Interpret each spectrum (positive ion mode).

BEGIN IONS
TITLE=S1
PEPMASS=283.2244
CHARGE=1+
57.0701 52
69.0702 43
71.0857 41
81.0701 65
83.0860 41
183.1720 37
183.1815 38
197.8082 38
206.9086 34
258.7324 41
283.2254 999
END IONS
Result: C15H32NaO3+; most likely C15H32O3 as [M+Na]+. No structure assigned. This ion alone may not settle the call. RT 407 s. Energy setting: 35.
Peak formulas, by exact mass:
  m/z 283.2254 C15H32NaO3+ (precursor)
  m/z 83.0860 C6H11+
  m/z 81.0701 C6H9+
  m/z 71.0857 C5H11+
  m/z 69.0702 C5H9+
  m/z 57.0701 C4H9+

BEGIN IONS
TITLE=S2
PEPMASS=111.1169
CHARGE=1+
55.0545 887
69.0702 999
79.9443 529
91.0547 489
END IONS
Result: Composition C8H15+; not identified further. RT 408 s. Energy setting: 35.
Peak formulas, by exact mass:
  m/z 69.0702 C5H9+ (C3H6 lost)
  m/z 55.0545 C4H7+ (C4H8 lost)

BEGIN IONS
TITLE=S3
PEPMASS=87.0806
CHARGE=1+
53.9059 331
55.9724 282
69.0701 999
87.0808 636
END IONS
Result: Composition C5H11O+; not identified further. RT 410 s. Energy setting: 35.
Peak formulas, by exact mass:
  m/z 87.0808 C5H11O+ (precursor)
  m/z 69.0701 C5H9+ (H2O lost)
Structure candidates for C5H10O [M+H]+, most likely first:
  Cyclopentanol, OC1CCCC1, p=33%
  2-methyl-3-buten-2-ol, C=CC(C)(C)O, p=5%
  2-Methyltetrahydrofuran, CC1CCCO1, p=4%
  not listed, p=58%

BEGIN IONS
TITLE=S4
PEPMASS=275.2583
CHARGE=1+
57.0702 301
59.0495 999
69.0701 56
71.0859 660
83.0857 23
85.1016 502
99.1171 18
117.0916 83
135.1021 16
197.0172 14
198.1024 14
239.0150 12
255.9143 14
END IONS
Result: C16H35O3+; most likely C16H34O3 as [M+H]+. No structure assigned. RT 410 s. Energy setting: 35.
Peak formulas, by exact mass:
  m/z 117.0916 C6H13O2+
  m/z 85.1016 C6H13+
  m/z 71.0859 C5H11+
  m/z 69.0701 C5H9+
  m/z 59.0495 C3H7O+
  m/z 57.0702 C4H9+
Structure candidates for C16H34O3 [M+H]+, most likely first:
  1-(1-decoxypropan-2-yloxy)propan-2-ol, CCCCCCCCCCOCC(C)OCC(C)O, p=11%
  CC(C)CCCC(C)CCOCC(C)OCC(C)O (in silico), p=8%
  not listed, p=81%

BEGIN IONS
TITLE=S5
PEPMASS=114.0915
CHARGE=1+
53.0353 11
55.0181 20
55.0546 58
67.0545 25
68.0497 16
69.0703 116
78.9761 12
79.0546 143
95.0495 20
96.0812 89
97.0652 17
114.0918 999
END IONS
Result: Composition C6H12NO+; not identified further. RT 411 s. Energy setting: 35.
Peak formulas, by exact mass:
  m/z 114.0918 C6H12NO+ (precursor)
  m/z 97.0652 C6H9O+ (NH3 lost)
  m/z 96.0812 C6H10N+ (H2O lost)
  m/z 79.0546 C6H7+ (H2O + NH3 lost)
  m/z 69.0703 C5H9+ (CH3NO lost)
  m/z 68.0497 C4H6N+ (C2H6O lost)
  m/z 67.0545 C5H7+ (CH5NO lost)
  m/z 55.0546 C4H7+ (C2H5NO lost)
  m/z 55.0181 C3H3O+ (C3H9N lost)

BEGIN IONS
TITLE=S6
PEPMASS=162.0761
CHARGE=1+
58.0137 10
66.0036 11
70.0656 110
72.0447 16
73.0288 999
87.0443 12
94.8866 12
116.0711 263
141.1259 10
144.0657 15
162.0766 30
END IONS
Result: Composition C6H12NO4+; not identified further. RT 411 s. Energy setting: 35.
Peak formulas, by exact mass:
  m/z 162.0766 C6H12NO4+ (precursor)
  m/z 116.0711 C5H10NO2+ (CH2O2 lost)
  m/z 73.0288 C3H5O2+ (C3H7NO2 lost)
  m/z 70.0656 C4H8N+ (C2H4O4 lost)

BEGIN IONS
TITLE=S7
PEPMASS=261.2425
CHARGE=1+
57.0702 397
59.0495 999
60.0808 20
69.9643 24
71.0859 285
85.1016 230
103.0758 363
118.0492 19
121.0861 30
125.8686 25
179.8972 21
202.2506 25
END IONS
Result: C15H33O3+; most likely C15H32O3 as [M+H]+. No structure assigned. Class: Organooxygen compounds. RT 411 s. Energy setting: 35.
Peak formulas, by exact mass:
  m/z 103.0758 C5H11O2+
  m/z 85.1016 C6H13+
  m/z 71.0859 C5H11+
  m/z 59.0495 C3H7O+
  m/z 57.0702 C4H9+
Structure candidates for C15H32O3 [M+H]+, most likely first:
  1-[2-(2-methoxyethoxy)ethoxy]decane, CCCCCCCCCCOCCOCCOC, p=45%
  not listed, p=55%

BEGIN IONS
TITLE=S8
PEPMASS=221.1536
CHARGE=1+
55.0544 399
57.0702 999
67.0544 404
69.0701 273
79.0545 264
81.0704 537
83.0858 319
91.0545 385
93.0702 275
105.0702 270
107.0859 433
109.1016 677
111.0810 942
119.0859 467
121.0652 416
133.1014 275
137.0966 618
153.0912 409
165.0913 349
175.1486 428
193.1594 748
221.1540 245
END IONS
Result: Composition C14H21O2+; not identified further. RT 411 s. Energy setting: 35.
Peak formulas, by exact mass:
  m/z 221.1540 C14H21O2+ (precursor)
  m/z 193.1594 C13H21O+ (CO lost)
  m/z 175.1486 C13H19+ (CH2O2 lost)
  m/z 165.0913 C10H13O2+ (C4H8 lost)
  m/z 153.0912 C9H13O2+ (C5H8 lost)
  m/z 137.0966 C9H13O+ (C5H8O lost)
  m/z 133.1014 C10H13+ (C4H8O2 lost)
  m/z 121.0652 C8H9O+
  m/z 119.0859 C9H11+
  m/z 111.0810 C7H11O+
  m/z 109.1016 C8H13+
  m/z 107.0859 C8H11+
  m/z 105.0702 C8H9+
  m/z 93.0702 C7H9+
  m/z 91.0545 C7H7+
  m/z 83.0858 C6H11+
  m/z 81.0704 C6H9+
  m/z 79.0545 C6H7+
  m/z 69.0701 C5H9+
  m/z 67.0544 C5H7+
  m/z 57.0702 C4H9+
  m/z 55.0544 C4H7+

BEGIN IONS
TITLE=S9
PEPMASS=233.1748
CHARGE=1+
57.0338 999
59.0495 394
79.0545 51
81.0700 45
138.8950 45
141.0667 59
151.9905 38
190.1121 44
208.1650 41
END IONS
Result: Composition C12H25O4+; not identified further. RT 413 s. Energy setting: 35.
Peak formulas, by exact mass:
  m/z 81.0700 C6H9+
  m/z 79.0545 C6H7+
  m/z 59.0495 C3H7O+
  m/z 57.0338 C3H5O+
Structure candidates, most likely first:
  C=CCOCC(C)OCC(C)OCC(C)O as [M+H]+, p=5%
  Tetrapropylene glycol, CC(O)COC(C)COC(C)COC(C)CO as [M+H-H2O]+, p=5%
  not listed, p=90%

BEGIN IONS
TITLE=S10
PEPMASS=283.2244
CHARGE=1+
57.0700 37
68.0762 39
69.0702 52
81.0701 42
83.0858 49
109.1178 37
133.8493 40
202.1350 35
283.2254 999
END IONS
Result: C15H32NaO3+; most likely C15H32O3 as [M+Na]+. No structure assigned. Class: Organooxygen compounds. This ion alone may not settle the call. RT 413 s. Energy setting: 35.
Peak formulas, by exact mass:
  m/z 283.2254 C15H32NaO3+ (precursor)
  m/z 83.0858 C6H11+
  m/z 81.0701 C6H9+
  m/z 69.0702 C5H9+
  m/z 57.0700 C4H9+

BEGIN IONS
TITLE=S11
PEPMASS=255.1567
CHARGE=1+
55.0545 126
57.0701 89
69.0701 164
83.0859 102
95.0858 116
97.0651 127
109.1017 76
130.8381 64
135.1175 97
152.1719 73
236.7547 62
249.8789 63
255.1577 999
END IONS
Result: Composition C12H24NaO4+; not identified further. This ion alone may not settle the call. RT 415 s. Energy setting: 35.
Peak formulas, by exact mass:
  m/z 255.1577 C12H24NaO4+ (precursor)
  m/z 135.1175 C10H15+
  m/z 109.1017 C8H13+
  m/z 97.0651 C6H9O+
  m/z 95.0858 C7H11+
  m/z 83.0859 C6H11+
  m/z 69.0701 C5H9+
  m/z 57.0701 C4H9+
  m/z 55.0545 C4H7+

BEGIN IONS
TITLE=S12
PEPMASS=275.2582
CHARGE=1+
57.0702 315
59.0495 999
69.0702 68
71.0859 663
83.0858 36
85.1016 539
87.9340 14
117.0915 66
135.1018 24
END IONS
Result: C16H35O3+; most likely C16H34O3 as [M+H]+. No structure assigned. RT 416 s. Energy setting: 35.
Peak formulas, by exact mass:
  m/z 117.0915 C6H13O2+
  m/z 85.1016 C6H13+
  m/z 71.0859 C5H11+
  m/z 69.0702 C5H9+
  m/z 59.0495 C3H7O+
  m/z 57.0702 C4H9+
Structure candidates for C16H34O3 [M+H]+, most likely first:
  1-(1-decoxypropan-2-yloxy)propan-2-ol, CCCCCCCCCCOCC(C)OCC(C)O, p=11%
  CC(C)CCCC(C)CCOCC(C)OCC(C)O (in silico), p=8%
  not listed, p=81%

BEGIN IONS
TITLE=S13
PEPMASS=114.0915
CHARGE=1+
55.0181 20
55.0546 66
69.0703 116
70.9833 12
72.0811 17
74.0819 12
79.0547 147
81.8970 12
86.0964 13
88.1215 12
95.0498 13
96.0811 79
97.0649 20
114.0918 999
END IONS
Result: Composition C6H12NO+; not identified further. RT 416 s. Energy setting: 35.
Peak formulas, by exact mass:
  m/z 114.0918 C6H12NO+ (precursor)
  m/z 97.0649 C6H9O+ (NH3 lost)
  m/z 96.0811 C6H10N+ (H2O lost)
  m/z 86.0964 C5H12N+ (CO lost)
  m/z 79.0547 C6H7+ (H2O + NH3 lost)
  m/z 72.0811 C4H10N+ (C2H2O lost)
  m/z 69.0703 C5H9+ (CH3NO lost)
  m/z 55.0546 C4H7+ (C2H5NO lost)
  m/z 55.0181 C3H3O+ (C3H9N lost)

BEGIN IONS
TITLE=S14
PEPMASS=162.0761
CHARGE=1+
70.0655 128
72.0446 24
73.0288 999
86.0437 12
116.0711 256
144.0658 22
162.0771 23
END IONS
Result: Composition C6H12NO4+; not identified further. RT 416 s. Energy setting: 35.
Peak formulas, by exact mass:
  m/z 162.0771 C6H12NO4+ (precursor)
  m/z 116.0711 C5H10NO2+ (CH2O2 lost)
  m/z 73.0288 C3H5O2+ (C3H7NO2 lost)
  m/z 70.0655 C4H8N+ (C2H4O4 lost)

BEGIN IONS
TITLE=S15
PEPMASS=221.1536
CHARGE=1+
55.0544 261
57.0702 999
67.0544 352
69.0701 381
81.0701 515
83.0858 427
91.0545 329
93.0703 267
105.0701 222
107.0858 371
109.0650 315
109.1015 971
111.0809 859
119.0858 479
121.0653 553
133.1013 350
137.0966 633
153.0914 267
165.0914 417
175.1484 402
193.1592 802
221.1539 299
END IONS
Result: Composition C14H21O2+; not identified further. RT 416 s. Energy setting: 35.
Peak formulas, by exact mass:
  m/z 221.1539 C14H21O2+ (precursor)
  m/z 193.1592 C13H21O+ (CO lost)
  m/z 175.1484 C13H19+ (CH2O2 lost)
  m/z 165.0914 C10H13O2+ (C4H8 lost)
  m/z 153.0914 C9H13O2+ (C5H8 lost)
  m/z 137.0966 C9H13O+ (C5H8O lost)
  m/z 133.1013 C10H13+ (C4H8O2 lost)
  m/z 121.0653 C8H9O+
  m/z 119.0858 C9H11+
  m/z 111.0809 C7H11O+
  m/z 109.1015 C8H13+
  m/z 109.0650 C7H9O+
  m/z 107.0858 C8H11+
  m/z 105.0701 C8H9+
  m/z 93.0703 C7H9+
  m/z 91.0545 C7H7+
  m/z 83.0858 C6H11+
  m/z 81.0701 C6H9+
  m/z 69.0701 C5H9+
  m/z 67.0544 C5H7+
  m/z 57.0702 C4H9+
  m/z 55.0544 C4H7+

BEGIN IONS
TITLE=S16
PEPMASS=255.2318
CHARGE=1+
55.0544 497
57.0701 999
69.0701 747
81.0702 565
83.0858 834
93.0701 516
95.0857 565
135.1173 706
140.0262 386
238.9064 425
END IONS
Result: Composition C16H31O2+; not identified further. RT 417 s. Energy setting: 35.
Peak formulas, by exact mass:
  m/z 135.1173 C10H15+
  m/z 95.0857 C7H11+
  m/z 93.0701 C7H9+
  m/z 83.0858 C6H11+
  m/z 81.0702 C6H9+
  m/z 69.0701 C5H9+
  m/z 57.0701 C4H9+
  m/z 55.0544 C4H7+

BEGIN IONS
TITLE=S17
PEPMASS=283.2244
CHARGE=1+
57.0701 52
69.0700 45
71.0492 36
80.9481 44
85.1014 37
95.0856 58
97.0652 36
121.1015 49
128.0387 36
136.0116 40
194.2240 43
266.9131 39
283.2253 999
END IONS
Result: C15H32NaO3+; most likely C15H32O3 as [M+Na]+. No structure assigned. Class: Organooxygen compounds. This ion alone may not settle the call. RT 418 s. Energy setting: 35.
Peak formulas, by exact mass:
  m/z 283.2253 C15H32NaO3+ (precursor)
  m/z 121.1015 C9H13+
  m/z 97.0652 C6H9O+
  m/z 95.0856 C7H11+
  m/z 85.1014 C6H13+
  m/z 71.0492 C4H7O+
  m/z 69.0700 C5H9+
  m/z 57.0701 C4H9+

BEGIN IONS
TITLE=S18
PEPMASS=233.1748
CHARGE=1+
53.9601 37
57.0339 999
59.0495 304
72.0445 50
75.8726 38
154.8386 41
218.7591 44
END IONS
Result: Composition C12H25O4+; not identified further. RT 418 s. Energy setting: 35.
Peak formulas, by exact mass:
  m/z 59.0495 C3H7O+
  m/z 57.0339 C3H5O+
Structure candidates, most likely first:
  C=CCOCC(C)OCC(C)OCC(C)O as [M+H]+, p=5%
  Tetrapropylene glycol, CC(O)COC(C)COC(C)COC(C)CO as [M+H-H2O]+, p=5%
  not listed, p=90%

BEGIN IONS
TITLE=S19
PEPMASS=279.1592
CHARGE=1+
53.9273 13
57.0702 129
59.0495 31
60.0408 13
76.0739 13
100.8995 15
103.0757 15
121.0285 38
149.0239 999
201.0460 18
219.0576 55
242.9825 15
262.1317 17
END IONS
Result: Composition C16H23O4+; not identified further. RT 418 s. Energy setting: 35.
Peak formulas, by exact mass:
  m/z 149.0239 C8H5O3+
  m/z 57.0702 C4H9+

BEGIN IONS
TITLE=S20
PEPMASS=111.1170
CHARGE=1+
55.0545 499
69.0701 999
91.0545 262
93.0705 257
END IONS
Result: Composition C8H15+; not identified further. RT 419 s. Energy setting: 35.
Peak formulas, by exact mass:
  m/z 69.0701 C5H9+ (C3H6 lost)
  m/z 55.0545 C4H7+ (C4H8 lost)

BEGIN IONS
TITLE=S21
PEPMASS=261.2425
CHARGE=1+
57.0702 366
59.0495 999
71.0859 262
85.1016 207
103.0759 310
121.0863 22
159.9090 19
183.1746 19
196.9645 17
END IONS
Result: C15H33O3+; most likely C15H32O3 as [M+H]+. No structure assigned. Class: Organooxygen compounds. RT 420 s. Energy setting: 35.
Peak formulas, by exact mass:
  m/z 103.0759 C5H11O2+
  m/z 85.1016 C6H13+
  m/z 71.0859 C5H11+
  m/z 59.0495 C3H7O+
  m/z 57.0702 C4H9+
Structure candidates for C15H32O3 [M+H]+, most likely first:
  1-[2-(2-methoxyethoxy)ethoxy]decane, CCCCCCCCCCOCCOCCOC, p=45%
  not listed, p=55%

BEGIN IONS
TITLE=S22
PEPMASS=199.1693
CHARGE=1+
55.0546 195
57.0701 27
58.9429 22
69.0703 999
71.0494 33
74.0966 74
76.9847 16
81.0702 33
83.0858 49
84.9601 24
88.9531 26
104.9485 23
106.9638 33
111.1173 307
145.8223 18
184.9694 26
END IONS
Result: Composition C12H23O2+; not identified further. RT 420 s. Energy setting: 35.
Peak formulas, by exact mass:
  m/z 111.1173 C8H15+ (C4H8O2 lost)
  m/z 83.0858 C6H11+
  m/z 69.0703 C5H9+
  m/z 55.0546 C4H7+

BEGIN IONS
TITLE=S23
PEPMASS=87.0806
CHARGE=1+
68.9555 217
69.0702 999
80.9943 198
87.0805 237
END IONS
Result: Composition C5H11O+; not identified further. RT 420 s. Energy setting: 35.
Peak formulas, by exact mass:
  m/z 87.0805 C5H11O+ (precursor)
  m/z 69.0702 C5H9+ (H2O lost)
Structure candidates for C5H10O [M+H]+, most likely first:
  Cyclopentanol, OC1CCCC1, p=7%
  2-methyl-3-buten-2-ol, C=CC(C)(C)O, p=7%
  2-Methyltetrahydrofuran, CC1CCCO1, p=4%
  not listed, p=82%

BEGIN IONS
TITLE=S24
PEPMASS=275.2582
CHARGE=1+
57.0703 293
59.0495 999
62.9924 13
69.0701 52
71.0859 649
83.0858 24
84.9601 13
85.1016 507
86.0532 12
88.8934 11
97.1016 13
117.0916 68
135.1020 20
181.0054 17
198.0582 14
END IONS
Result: C16H35O3+; most likely C16H34O3 as [M+H]+. No structure assigned. RT 421 s. Energy setting: 35.
Peak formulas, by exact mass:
  m/z 117.0916 C6H13O2+
  m/z 85.1016 C6H13+
  m/z 71.0859 C5H11+
  m/z 69.0701 C5H9+
  m/z 59.0495 C3H7O+
  m/z 57.0703 C4H9+
Structure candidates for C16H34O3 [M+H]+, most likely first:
  1-(1-decoxypropan-2-yloxy)propan-2-ol, CCCCCCCCCCOCC(C)OCC(C)O, p=11%
  CC(C)CCCC(C)CCOCC(C)OCC(C)O (in silico), p=8%
  not listed, p=81%

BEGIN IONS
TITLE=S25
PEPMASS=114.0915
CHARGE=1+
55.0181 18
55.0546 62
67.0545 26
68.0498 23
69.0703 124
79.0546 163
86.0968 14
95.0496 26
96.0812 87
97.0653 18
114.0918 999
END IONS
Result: Composition C6H12NO+; not identified further. RT 421 s. Energy setting: 35.
Peak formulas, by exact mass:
  m/z 114.0918 C6H12NO+ (precursor)
  m/z 97.0653 C6H9O+ (NH3 lost)
  m/z 96.0812 C6H10N+ (H2O lost)
  m/z 86.0968 C5H12N+ (CO lost)
  m/z 79.0546 C6H7+ (H2O + NH3 lost)
  m/z 69.0703 C5H9+ (CH3NO lost)
  m/z 68.0498 C4H6N+ (C2H6O lost)
  m/z 67.0545 C5H7+ (CH5NO lost)
  m/z 55.0546 C4H7+ (C2H5NO lost)
  m/z 55.0181 C3H3O+ (C3H9N lost)

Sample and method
Sample origin: Vibrio cholerae
Acquired on: Thermo Fusion Orbitrap
Strain: N16961 background
Method: rp pos
Material: bacterial cells
Sample: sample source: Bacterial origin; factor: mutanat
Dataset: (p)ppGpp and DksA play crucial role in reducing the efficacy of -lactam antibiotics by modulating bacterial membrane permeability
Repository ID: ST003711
